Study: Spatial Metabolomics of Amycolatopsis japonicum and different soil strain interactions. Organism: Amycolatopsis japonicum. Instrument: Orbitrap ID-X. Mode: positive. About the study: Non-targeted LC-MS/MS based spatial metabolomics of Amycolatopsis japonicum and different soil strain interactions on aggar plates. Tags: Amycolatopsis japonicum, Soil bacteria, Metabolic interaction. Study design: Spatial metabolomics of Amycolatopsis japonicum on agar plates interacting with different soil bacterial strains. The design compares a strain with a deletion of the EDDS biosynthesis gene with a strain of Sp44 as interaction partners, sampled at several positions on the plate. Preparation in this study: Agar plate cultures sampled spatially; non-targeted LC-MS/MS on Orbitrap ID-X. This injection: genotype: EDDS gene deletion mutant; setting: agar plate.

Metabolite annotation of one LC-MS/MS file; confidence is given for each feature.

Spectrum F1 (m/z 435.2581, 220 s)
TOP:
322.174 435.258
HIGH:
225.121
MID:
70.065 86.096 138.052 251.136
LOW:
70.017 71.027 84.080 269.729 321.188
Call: C20H36N4NaO5+; most likely C20H36N4O5 as [M+Na]+. No structure assigned. (p = 0.99).
Fragment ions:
  70.065: C4H8N+
  86.096: C5H12N+
  138.052: C5H9NNaO2+
  225.121: C9H18N2NaO3+
  251.136: C11H20N2NaO3+ (C9H16N2O2 lost)
  322.174: C14H25N3NaO4+ (C6H11NO lost)
  435.258: C20H36N4NaO5+ precursor

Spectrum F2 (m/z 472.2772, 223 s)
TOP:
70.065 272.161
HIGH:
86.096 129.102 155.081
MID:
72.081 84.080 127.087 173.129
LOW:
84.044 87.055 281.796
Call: C21H38N5O7+; most likely C21H37N5O7 as [M+H]+. No structure assigned. (p = 0.98).
Fragment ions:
  70.065: C4H8N+
  72.081: C4H10N+
  84.080: C5H10N+
  86.096: C5H12N+
  127.087: C6H11N2O+
  129.102: C6H13N2O+
  155.081: C7H11N2O2+
  173.129: C8H17N2O2+

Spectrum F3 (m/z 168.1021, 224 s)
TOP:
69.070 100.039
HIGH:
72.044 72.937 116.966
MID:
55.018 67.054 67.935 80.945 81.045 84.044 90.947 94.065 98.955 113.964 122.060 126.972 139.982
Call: The ion is C9H14NO2+. Possibly formed in the source. (p = 0.99).
Fragment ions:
  55.018: C3H3O+ (C6H11NO lost)
  67.054: C5H7+ (C4H7NO2 lost)
  69.070: C5H9+ (C4H5NO2 lost)
  72.044: C3H6NO+ (C6H8O lost)
  84.044: C4H6NO+ (C5H8O lost)
  94.065: C6H8N+ (C3H6O2 lost)
  100.039: C4H6NO2+ (C5H8 lost)
  122.060: C7H8NO+ (C2H6O lost)

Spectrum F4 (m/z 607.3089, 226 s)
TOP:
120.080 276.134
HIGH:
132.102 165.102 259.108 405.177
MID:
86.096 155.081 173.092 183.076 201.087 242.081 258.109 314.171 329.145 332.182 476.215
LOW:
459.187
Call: C28H43N6O9+; most likely C28H42N6O9 as [M+H]+. No structure assigned. (p = 1.00).
Fragment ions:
  86.096: C5H12N+
  120.080: C8H10N+
  132.102: C6H14NO2+
  155.081: C7H11N2O2+
  165.102: C9H13N2O+
  173.092: C7H13N2O3+
  183.076: C8H11N2O3+
  201.087: C8H13N2O4+
  242.081: C14H12NO3+
  258.109: C10H16N3O5+
  259.108: C14H15N2O3+
  276.134: C14H18N3O3+
  314.171: C14H24N3O5+
  329.145: C13H21N4O6+
  332.182: C14H26N3O6+
  405.177: C19H25N4O6+

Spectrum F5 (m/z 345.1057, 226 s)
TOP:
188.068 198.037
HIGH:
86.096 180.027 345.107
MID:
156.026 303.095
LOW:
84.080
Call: C15H18N2NaO6+; most likely C15H18N2O6 as [M+Na]+. No structure assigned. Class: Carboxylic acids and derivatives. (p = 0.96).
Chance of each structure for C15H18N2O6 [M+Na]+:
  CC(=O)NC(CC(=O)O)C(=O)NC(Cc1ccccc1)C(=O)O (in silico), p=0.11
  CC(=O)NC(CC(=O)NC(Cc1ccccc1)C(=O)O)C(=O)O (in silico), p=0.03
  not listed, p=0.86
Fragment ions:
  86.096: C5H12N+
  156.026: C4H7NNaO4+ (C11H11NO2 lost)
  180.027: C6H7NNaO4+ (C9H11NO2 lost)
  188.068: C9H11NNaO2+ (C6H7NO4 lost)
  198.037: C6H9NNaO5+ (C9H9NO lost)
  303.095: C13H16N2NaO5+ (C2H2O lost)
  345.107: C15H18N2NaO6+ precursor

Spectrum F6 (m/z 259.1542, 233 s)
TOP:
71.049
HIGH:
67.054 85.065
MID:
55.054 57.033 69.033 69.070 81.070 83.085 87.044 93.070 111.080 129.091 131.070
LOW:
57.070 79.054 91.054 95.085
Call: C13H23O5+; most likely C13H22O5 as [M+H]+. No structure assigned. (p = 0.83).
Fragment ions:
  55.054: C4H7+
  57.033: C3H5O+
  67.054: C5H7+ (C8H16O5 lost)
  69.033: C4H5O+ (C9H18O4 lost)
  69.070: C5H9+ (C8H14O5 lost)
  71.049: C4H7O+ (C9H16O4 lost)
  81.070: C6H9+ (C7H14O5 lost)
  83.085: C6H11+ (C7H12O5 lost)
  85.065: C5H9O+ (C8H14O4 lost)
  87.044: C4H7O2+ (C9H16O3 lost)
  93.070: C7H9+ (C6H14O5 lost)
  111.080: C7H11O+ (C6H12O4 lost)
  129.091: C7H13O2+ (C6H10O3 lost)
  131.070: C6H11O3+ (C7H12O2 lost)

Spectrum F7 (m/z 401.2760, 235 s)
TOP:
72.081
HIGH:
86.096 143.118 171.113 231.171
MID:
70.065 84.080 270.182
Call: C19H37N4O5+; most likely C19H36N4O5 as [M+H]+. No structure assigned. (p = 0.99).
Chance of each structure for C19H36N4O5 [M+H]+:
  CC(C)CC(NC(=O)C(NC(=O)C(C)NC(=O)C(N)C(C)C)C(C)C)C(=O)O (in silico), p=0.14
  CCC(C)C(NC(=O)C(NC(=O)C(C)NC(=O)C(N)C(C)C)C(C)C)C(=O)O, p=0.11
  not listed, p=0.75
Fragment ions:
  70.065: C4H8N+
  72.081: C4H10N+
  84.080: C5H10N+
  86.096: C5H12N+
  143.118: C7H15N2O+
  171.113: C8H15N2O2+
  231.171: C11H23N2O3+ (C8H14N2O2 lost)
  270.182: C13H24N3O3+ (C6H13NO2 lost)

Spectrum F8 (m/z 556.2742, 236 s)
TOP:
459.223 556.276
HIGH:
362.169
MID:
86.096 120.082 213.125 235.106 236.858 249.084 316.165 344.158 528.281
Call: C26H39N5NaO7+; most likely C26H39N5O7 as [M+Na]+. No structure assigned. (p = 0.97).
Chance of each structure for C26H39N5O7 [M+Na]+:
  CCC(C)C(NC(=O)C1CCCN1C(=O)C1CCC(=O)N1)C(=O)N1CCCC1C(=O)N1CCCC1C(=O)O (in silico), p=0.09
  CC(C)CC(NC(=O)C1CCCN1C(=O)C1CCC(=O)N1)C(=O)N1CCCC1C(=O)N1CCCC1C(=O)O (in silico), p=0.04
  not listed, p=0.87
Fragment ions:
  86.096: C5H12N+
  213.125: C13H18NaO+
  235.106: C10H16N2NaO3+
  249.084: C10H14N2NaO4+
  316.165: C17H22N3O3+
  344.158: C16H23N3NaO4+
  362.169: C16H25N3NaO5+ (C10H14N2O2 lost)
  528.281: C25H39N5NaO6+ (CO lost)
  556.276: C26H39N5NaO7+ precursor

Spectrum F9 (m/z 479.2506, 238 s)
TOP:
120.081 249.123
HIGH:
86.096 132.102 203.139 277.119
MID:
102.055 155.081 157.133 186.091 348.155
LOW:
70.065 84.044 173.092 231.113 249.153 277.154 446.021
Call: C23H35N4O7+; most likely C23H34N4O7 as [M+H]+. No structure assigned. (p = 1.00).
Fragment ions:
  86.096: C5H12N+
  102.055: C4H8NO2+
  120.081: C8H10N+
  132.102: C6H14NO2+
  155.081: C7H11N2O2+
  157.133: C8H17N2O+
  186.091: C12H12NO+
  203.139: C9H19N2O3+
  249.123: C13H17N2O3+
  277.119: C14H17N2O4+
  348.155: C17H22N3O5+ (C6H13NO2 lost)

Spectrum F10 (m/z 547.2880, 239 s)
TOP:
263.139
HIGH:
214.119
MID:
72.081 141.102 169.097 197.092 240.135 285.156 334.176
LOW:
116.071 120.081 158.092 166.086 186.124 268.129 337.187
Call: C26H39N6O7+; most likely C26H38N6O7 as [M+H]+. No structure assigned. (p = 1.00).
Chance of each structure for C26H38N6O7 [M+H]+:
  CC(NC(=O)C(CC(N)=O)NC(=O)C(N)C(C)C)C(=O)N1CCCC1C(=O)NC(Cc1ccccc1)C(=O)O (in silico), p=0.16
  not listed, p=0.84
Fragment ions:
  72.081: C4H10N+
  141.102: C7H13N2O+
  169.097: C8H13N2O2+
  197.092: C9H13N2O3+
  214.119: C9H16N3O3+
  240.135: C11H18N3O3+
  263.139: C14H19N2O3+
  285.156: C12H21N4O4+
  334.176: C17H24N3O4+

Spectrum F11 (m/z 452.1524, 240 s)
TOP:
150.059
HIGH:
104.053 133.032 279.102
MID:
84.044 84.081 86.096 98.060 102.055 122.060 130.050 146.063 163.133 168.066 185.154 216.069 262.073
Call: C17H30N3O7S2+; most likely C17H29N3O7S2 as [M+H]+. No structure assigned. Class: Carboxylic acids and derivatives. (p = 0.99).
Chance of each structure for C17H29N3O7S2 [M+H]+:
  CSCCC(NC(=O)CCC(NC(=O)C(CCSC)NC(C)=O)C(=O)O)C(=O)O (in silico), p=0.22
  not listed, p=0.78
Fragment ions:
  84.044: C4H6NO+
  84.081: C5H10N+
  86.096: C5H12N+
  98.060: C5H8NO+
  102.055: C4H8NO2+
  104.053: C4H10NS+
  122.060: C7H8NO+
  130.050: C5H8NO3+
  133.032: C5H9O2S+
  146.063: C6H12NOS+
  150.059: C5H12NO2S+
  163.133: C8H19O3+
  168.066: C8H10NO3+
  185.154: C11H21O2+
  216.069: C9H14NO3S+

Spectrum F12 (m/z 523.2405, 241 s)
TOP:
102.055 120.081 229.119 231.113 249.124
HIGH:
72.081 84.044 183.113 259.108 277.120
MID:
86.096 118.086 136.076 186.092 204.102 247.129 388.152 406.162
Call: C24H35N4O9+; most likely C24H34N4O9 as [M+H]+. No structure assigned. Class: Polypeptides. (p = 1.00).
Chance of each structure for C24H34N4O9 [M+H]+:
  CC(C)C(NC(=O)C(CCC(=O)O)NC(=O)C(Cc1ccccc1)NC(=O)C(N)CCC(=O)O)C(=O)O (in silico), p=0.22
  not listed, p=0.78
Fragment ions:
  72.081: C4H10N+
  84.044: C4H6NO+
  86.096: C5H12N+
  102.055: C4H8NO2+
  118.086: C5H12NO2+
  120.081: C8H10N+
  136.076: C8H10NO+
  183.113: C9H15N2O2+
  186.092: C12H12NO+
  204.102: C12H14NO2+
  229.119: C10H17N2O4+
  231.113: C13H15N2O2+
  247.129: C10H19N2O5+
  249.124: C13H17N2O3+
  259.108: C14H15N2O3+

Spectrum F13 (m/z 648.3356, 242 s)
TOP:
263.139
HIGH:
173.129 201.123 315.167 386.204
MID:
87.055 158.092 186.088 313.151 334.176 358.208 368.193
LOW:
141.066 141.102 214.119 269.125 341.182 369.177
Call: C30H46N7O9+; most likely C30H45N7O9 as [M+H]+. No structure assigned. (p = 0.99).
Chance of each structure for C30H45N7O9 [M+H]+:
  CC(NC(=O)C(CC(N)=O)NC(=O)C(NC(=O)C(N)C(C)O)C(C)C)C(=O)N1CCCC1C(=O)NC(Cc1ccccc1)C(=O)O (in silico), p=0.12
  not listed, p=0.88
Fragment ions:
  87.055: C3H7N2O+
  158.092: C6H12N3O2+
  173.129: C8H17N2O2+
  186.088: C7H12N3O3+
  201.123: C9H17N2O3+
  263.139: C14H19N2O3+
  313.151: C13H21N4O5+
  315.167: C13H23N4O5+
  358.208: C15H28N5O5+
  386.204: C16H28N5O6+

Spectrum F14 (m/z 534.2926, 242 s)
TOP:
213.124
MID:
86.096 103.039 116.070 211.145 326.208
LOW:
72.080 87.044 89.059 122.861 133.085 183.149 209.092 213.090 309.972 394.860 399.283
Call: C26H40N5O7+; most likely C26H39N5O7 as [M+H]+. No structure assigned. (p = 0.91).
Fragment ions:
  86.096: C5H12N+
  103.039: C4H7O3+
  116.070: C5H10NO2+
  211.145: C11H19N2O2+
  213.124: C10H17N2O3+
  326.208: C16H28N3O4+

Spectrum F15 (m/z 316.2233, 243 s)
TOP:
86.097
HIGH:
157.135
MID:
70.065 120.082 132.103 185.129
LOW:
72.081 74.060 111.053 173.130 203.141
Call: C15H30N3O4+; most likely C15H29N3O4 as [M+H]+. No structure assigned. (p = 0.97).
Chance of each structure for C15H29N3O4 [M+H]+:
  Ala-Ile-Ile, CCC(C)C(NC(=O)C(NC(=O)C(C)N)C(C)CC)C(=O)O, p=0.08
  Ala-Ile-Leu, CCC(C)C(NC(=O)C(C)N)C(=O)NC(CC(C)C)C(=O)O, p=0.06
  Ala-Leu-Ile, CCC(C)C(NC(=O)C(CC(C)C)NC(=O)C(C)N)C(=O)O, p=0.05
  Ala-Leu-Leu, CC(C)CC(NC(=O)C(CC(C)C)NC(=O)C(C)N)C(=O)O, p=0.03
  not listed, p=0.78
Fragment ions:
  70.065: C4H8N+
  86.097: C5H12N+
  120.082: C8H10N+ (C7H20N2O4 lost)
  132.103: C6H14NO2+ (C9H16N2O2 lost)

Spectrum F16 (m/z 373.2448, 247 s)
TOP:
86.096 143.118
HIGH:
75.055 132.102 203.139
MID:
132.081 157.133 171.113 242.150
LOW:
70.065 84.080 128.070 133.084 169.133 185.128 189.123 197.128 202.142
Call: C17H33N4O5+; most likely C17H32N4O5 as [M+H]+. No structure assigned. (p = 0.98).
Fragment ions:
  75.055: C2H7N2O+
  86.096: C5H12N+
  132.081: C9H10N+
  132.102: C6H14NO2+
  143.118: C7H15N2O+
  157.133: C8H17N2O+
  171.113: C8H15N2O2+
  203.139: C9H19N2O3+ (C8H14N2O2 lost)
  242.150: C11H20N3O3+ (C6H13NO2 lost)

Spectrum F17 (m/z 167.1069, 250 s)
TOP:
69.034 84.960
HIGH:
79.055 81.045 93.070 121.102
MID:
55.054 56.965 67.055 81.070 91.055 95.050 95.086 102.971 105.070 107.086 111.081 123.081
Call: The ion is C10H15O2+. (p = 1.00).
Fragment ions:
  55.054: C4H7+ (C6H8O2 lost)
  67.055: C5H7+ (C5H8O2 lost)
  69.034: C4H5O+ (C6H10O lost)
  79.055: C6H7+ (C4H8O2 lost)
  81.070: C6H9+ (C4H6O2 lost)
  91.055: C7H7+ (C3H8O2 lost)
  93.070: C7H9+ (C3H6O2 lost)
  95.050: C6H7O+ (C4H8O lost)
  95.086: C7H11+ (C3H4O2 lost)
  105.070: C8H9+ (C2H6O2 lost)
  107.086: C8H11+ (C2H4O2 lost)
  111.081: C7H11O+ (C3H4O lost)
  121.102: C9H13+ (CH2O2 lost)
  123.081: C8H11O+ (C2H4O lost)

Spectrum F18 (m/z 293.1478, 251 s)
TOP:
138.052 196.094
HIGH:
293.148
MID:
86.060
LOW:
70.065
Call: C13H22N2NaO4+; most likely C13H22N2O4 as [M+Na]+. No structure assigned. (p = 0.99).
Fragment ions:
  86.060: C4H8NO+
  138.052: C5H9NNaO2+ (C8H13NO2 lost)
  196.094: C8H15NNaO3+ (C5H7NO lost)
  293.148: C13H22N2NaO4+ precursor

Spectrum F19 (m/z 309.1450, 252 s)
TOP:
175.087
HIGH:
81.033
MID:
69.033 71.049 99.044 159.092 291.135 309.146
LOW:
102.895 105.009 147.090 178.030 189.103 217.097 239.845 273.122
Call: C15H21N2O5+; most likely C15H20N2O5 as [M+H]+. No structure assigned. (p = 0.96).
Chance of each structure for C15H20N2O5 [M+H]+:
  Cc1cc2ncc(=O)n(CC(O)C(O)C(O)CO)c2cc1C, p=0.44
  not listed, p=0.56
Fragment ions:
  69.033: C4H5O+
  71.049: C4H7O+
  81.033: C5H5O+
  99.044: C5H7O2+
  159.092: C10H11N2+ (C5H10O5 lost)
  175.087: C10H11N2O+ (C5H10O4 lost)
  291.135: C15H19N2O4+ (H2O lost)
  309.146: C15H21N2O5+ precursor

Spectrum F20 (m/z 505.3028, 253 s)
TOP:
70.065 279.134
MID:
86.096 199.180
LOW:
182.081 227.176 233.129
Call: C26H41N4O6+; most likely C26H40N4O6 as [M+H]+. No structure assigned. (p = 1.00).
Fragment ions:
  70.065: C4H8N+
  86.096: C5H12N+
  199.180: C11H23N2O+
  279.134: C14H19N2O4+

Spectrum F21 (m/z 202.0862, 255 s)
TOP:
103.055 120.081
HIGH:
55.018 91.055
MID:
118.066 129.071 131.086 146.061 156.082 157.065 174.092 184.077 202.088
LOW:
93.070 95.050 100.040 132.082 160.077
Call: The ion is C12H12NO2+. Possibly formed in the source. (p = 1.00).
Fragment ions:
  55.018: C3H3O+ (C9H9NO lost)
  91.055: C7H7+ (C5H5NO2 lost)
  103.055: C8H7+ (C4H5NO2 lost)
  118.066: C8H8N+ (C4H4O2 lost)
  120.081: C8H10N+ (C4H2O2 lost)
  131.086: C10H11+ (C2HNO2 lost)
  146.061: C9H8NO+ (C3H4O lost)
  157.065: C11H9O+ (CH3NO lost)
  202.088: C12H12NO2+ precursor

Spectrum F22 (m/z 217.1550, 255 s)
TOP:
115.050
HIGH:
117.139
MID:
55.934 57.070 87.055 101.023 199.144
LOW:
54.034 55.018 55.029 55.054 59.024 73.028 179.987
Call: C10H21N2O3+; most likely C10H20N2O3 as [M+H]+. No structure assigned. (p = 1.00).
Fragment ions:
  57.070: C4H9+ (C6H12N2O3 lost)
  87.055: C3H7N2O+ (C7H14O2 lost)
  101.023: C4H5O3+ (C6H16N2 lost)
  115.050: C4H7N2O2+ (C6H14O lost)
  117.139: C6H17N2+ (C4H4O3 lost)
  199.144: C10H19N2O2+ (H2O lost)

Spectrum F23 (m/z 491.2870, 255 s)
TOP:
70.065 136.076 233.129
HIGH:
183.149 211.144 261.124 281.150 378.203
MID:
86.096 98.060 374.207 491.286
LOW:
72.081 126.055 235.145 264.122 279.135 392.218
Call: C25H39N4O6+; most likely C25H38N4O6 as [M+H]+. No structure assigned. (p = 1.00).
Chance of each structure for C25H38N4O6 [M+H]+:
  CCC(C)C(N)C(=O)N1CCCC1C(=O)NC(Cc1ccc(O)cc1)C(=O)NC(C(=O)O)C(C)C (in silico), p=0.22
  not listed, p=0.78
Fragment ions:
  70.065: C4H8N+
  86.096: C5H12N+
  98.060: C5H8NO+
  136.076: C8H10NO+
  183.149: C10H19N2O+
  211.144: C11H19N2O2+
  233.129: C13H17N2O2+
  261.124: C14H17N2O3+
  281.150: C14H21N2O4+
  374.207: C20H28N3O4+ (C5H11NO2 lost)
  378.203: C19H28N3O5+ (C6H11NO lost)
  491.286: C25H39N4O6+ precursor

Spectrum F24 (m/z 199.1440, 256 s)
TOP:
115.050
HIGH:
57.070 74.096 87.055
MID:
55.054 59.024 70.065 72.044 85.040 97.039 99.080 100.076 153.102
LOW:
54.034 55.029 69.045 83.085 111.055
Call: The ion is C10H19N2O2+. This ion alone may not settle the call. (p = 0.96).
Fragment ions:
  55.054: C4H7+ (C6H12N2O2 lost)
  57.070: C4H9+ (C6H10N2O2 lost)
  70.065: C4H8N+ (C6H11NO2 lost)
  72.044: C3H6NO+ (C7H13NO lost)
  74.096: C4H12N+ (C6H7NO2 lost)
  85.040: C3H5N2O+ (C7H14O lost)
  87.055: C3H7N2O+ (C7H12O lost)
  97.039: C4H5N2O+ (C6H14O lost)
  99.080: C6H11O+ (C4H8N2O lost)
  100.076: C5H10NO+ (C5H9NO lost)
  115.050: C4H7N2O2+ (C6H12 lost)
  153.102: C8H13N2O+ (C2H6O lost)

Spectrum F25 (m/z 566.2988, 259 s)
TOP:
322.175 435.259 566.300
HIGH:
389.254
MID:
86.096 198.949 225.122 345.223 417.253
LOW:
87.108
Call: C25H45N5NaO6S+; most likely C25H45N5O6S as [M+Na]+. No structure assigned. Class: Polypeptides. This ion alone may not settle the call. (p = 0.92).
Fragment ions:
  86.096: C5H12N+
  389.254: C21H33N4O3+ (C4H12NNaO3S lost)
  435.259: C22H35N4O5+ (C3H10NNaOS lost)
  566.300: C25H45N5NaO6S+ precursor

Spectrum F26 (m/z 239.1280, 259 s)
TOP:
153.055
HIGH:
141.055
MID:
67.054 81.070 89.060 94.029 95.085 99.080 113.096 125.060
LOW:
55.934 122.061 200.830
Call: C13H19O4+; most likely C13H18O4 as [M+H]+. No structure assigned. (p = 0.94).
Fragment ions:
  67.054: C5H7+ (C8H12O4 lost)
  81.070: C6H9+ (C7H10O4 lost)
  89.060: C4H9O2+ (C9H10O2 lost)
  95.085: C7H11+ (C6H8O4 lost)
  99.080: C6H11O+ (C7H8O3 lost)
  113.096: C7H13O+ (C6H6O3 lost)
  125.060: C7H9O2+ (C6H10O2 lost)
  141.055: C7H9O3+ (C6H10O lost)
  153.055: C8H9O3+ (C5H10O lost)

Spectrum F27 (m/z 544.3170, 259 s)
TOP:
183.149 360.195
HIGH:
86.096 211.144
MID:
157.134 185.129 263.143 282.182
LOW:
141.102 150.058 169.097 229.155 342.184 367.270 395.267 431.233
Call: C25H46N5O6S+; most likely C25H45N5O6S as [M+H]+. No structure assigned. (p = 0.99).
Chance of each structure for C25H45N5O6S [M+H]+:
  CCC(C)C(N)C(=O)NC(C)C(=O)N1CCCC1C(=O)NC(C(=O)NC(CCSC)C(=O)O)C(C)CC (in silico), p=0.05
  CCC(C)C(N)C(=O)NC(C)C(=O)N1CCCC1C(=O)NC(CC(C)C)C(=O)NC(CCSC)C(=O)O (in silico), p=0.04
  CSCCC(NC(=O)C(CC(C)C)NC(=O)C1CCCN1C(=O)C(C)NC(=O)C(N)CC(C)C)C(=O)O (in silico), p=0.03
  not listed, p=0.88
Fragment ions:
  86.096: C5H12N+
  157.134: C8H17N2O+
  183.149: C10H19N2O+
  185.129: C9H17N2O2+
  211.144: C11H19N2O2+
  282.182: C14H24N3O3+
  360.195: C16H30N3O4S+ (C9H16N2O2 lost)

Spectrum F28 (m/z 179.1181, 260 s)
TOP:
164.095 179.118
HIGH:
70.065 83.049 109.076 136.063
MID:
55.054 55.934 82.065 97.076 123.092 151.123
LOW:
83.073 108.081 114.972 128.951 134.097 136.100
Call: The ion is C10H15N2O+. (p = 1.00).
Fragment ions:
  55.054: C4H7+ (C6H8N2O lost)
  70.065: C4H8N+ (C6H7NO lost)
  82.065: C5H8N+ (C5H7NO lost)
  83.049: C5H7O+ (C5H8N2 lost)
  97.076: C5H9N2+ (C5H6O lost)
  108.081: C7H10N+ (C3H5NO lost)
  109.076: C6H9N2+ (C4H6O lost)
  123.092: C7H11N2+ (C3H4O lost)
  134.097: C9H12N+ (CH3NO lost)
  136.063: C7H8N2O+•
  151.123: C9H15N2+ (CO lost)
  164.095: C9H12N2O+•
  179.118: C10H15N2O+ precursor

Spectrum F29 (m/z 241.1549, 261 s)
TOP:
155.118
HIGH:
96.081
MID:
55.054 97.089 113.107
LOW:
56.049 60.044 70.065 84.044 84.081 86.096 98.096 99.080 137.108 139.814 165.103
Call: Ion formula probably C12H21N2O3+. (p = 0.83).
Fragment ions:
  55.054: C4H7+ (C8H14N2O3 lost)
  96.081: C6H10N+ (C6H11NO3 lost)
  113.107: C6H13N2+ (C6H8O3 lost)
  155.118: C8H15N2O+ (C4H6O2 lost)
